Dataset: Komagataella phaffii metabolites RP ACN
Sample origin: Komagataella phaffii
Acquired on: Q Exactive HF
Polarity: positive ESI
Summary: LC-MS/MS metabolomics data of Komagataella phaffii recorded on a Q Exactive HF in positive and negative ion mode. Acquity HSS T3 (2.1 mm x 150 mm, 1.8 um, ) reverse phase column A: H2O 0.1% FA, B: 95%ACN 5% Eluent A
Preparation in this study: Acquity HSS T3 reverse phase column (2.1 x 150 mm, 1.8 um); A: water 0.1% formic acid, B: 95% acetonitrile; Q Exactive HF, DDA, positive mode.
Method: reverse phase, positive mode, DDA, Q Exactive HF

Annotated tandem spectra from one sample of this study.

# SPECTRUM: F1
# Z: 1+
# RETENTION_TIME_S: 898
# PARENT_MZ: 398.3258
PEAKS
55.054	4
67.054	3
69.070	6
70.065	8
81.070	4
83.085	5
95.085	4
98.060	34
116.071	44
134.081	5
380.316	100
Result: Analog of 3-hydroxyheptadecanoyl proline (CCCCCCCCCCCCCCC(O)CC(=O)N1CCCC1C(=O)O); mass difference +14.0157, +CH2. That gives C23H43NO4 ([M+H]+). Treat the relationship as a lead only.
Assigned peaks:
380.316 C23H42NO3+ (H2O lost)
116.071 C5H10NO2+
95.085 C7H11+
83.085 C6H11+
81.070 C6H9+
70.065 C4H8N+
69.070 C5H9+
67.054 C5H7+
55.054 C4H7+

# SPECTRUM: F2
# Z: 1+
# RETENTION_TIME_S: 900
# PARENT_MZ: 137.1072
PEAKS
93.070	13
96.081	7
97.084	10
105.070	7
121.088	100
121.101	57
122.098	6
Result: The ion is C8H13N2+.
Chance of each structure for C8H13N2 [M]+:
2,4,6-trimethylpyridin-1-ium-1-amine, Cc1cc(C)[n+](N)c(C)c1, p=7%
Cc1ccc(C)[n+](N)c1C (in silico), p=4%
not listed, p=89%
Assigned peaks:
121.088 C8H11N+•
96.081 C6H10N+ (C2H3N lost)
93.070 C7H9+ (CH4N2 lost)

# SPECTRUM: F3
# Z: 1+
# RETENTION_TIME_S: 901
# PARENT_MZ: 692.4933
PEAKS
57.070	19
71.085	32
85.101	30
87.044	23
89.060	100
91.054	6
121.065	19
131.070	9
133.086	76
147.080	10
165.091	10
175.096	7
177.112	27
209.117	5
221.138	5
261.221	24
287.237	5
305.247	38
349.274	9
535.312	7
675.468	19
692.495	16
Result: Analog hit: Nonoxynol-9 | CCCCCCCCCc1ccc(OCCOCCOCCOCCOCCOCCOCCOCCOCCO)cc1 | [M+NH4]+ | delta +58.0419 | +C3H6O. Ion C36H70NO11+, neutral C36H66O11. The link is tentative.
Assigned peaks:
692.495 precursor
675.468 C36H67O11+ (NH3 lost)
349.274 C22H37O3+
305.247 C20H33O2+
221.138 C10H21O5+
209.117 C12H17O3+
177.112 C8H17O4+
175.096 C8H15O4+
165.091 C10H13O2+
147.080 C10H11O+
133.086 C6H13O3+
131.070 C6H11O3+
121.065 C8H9O+
91.054 C7H7+
89.060 C4H9O2+
87.044 C4H7O2+
85.101 C6H13+
71.085 C5H11+
57.070 C4H9+
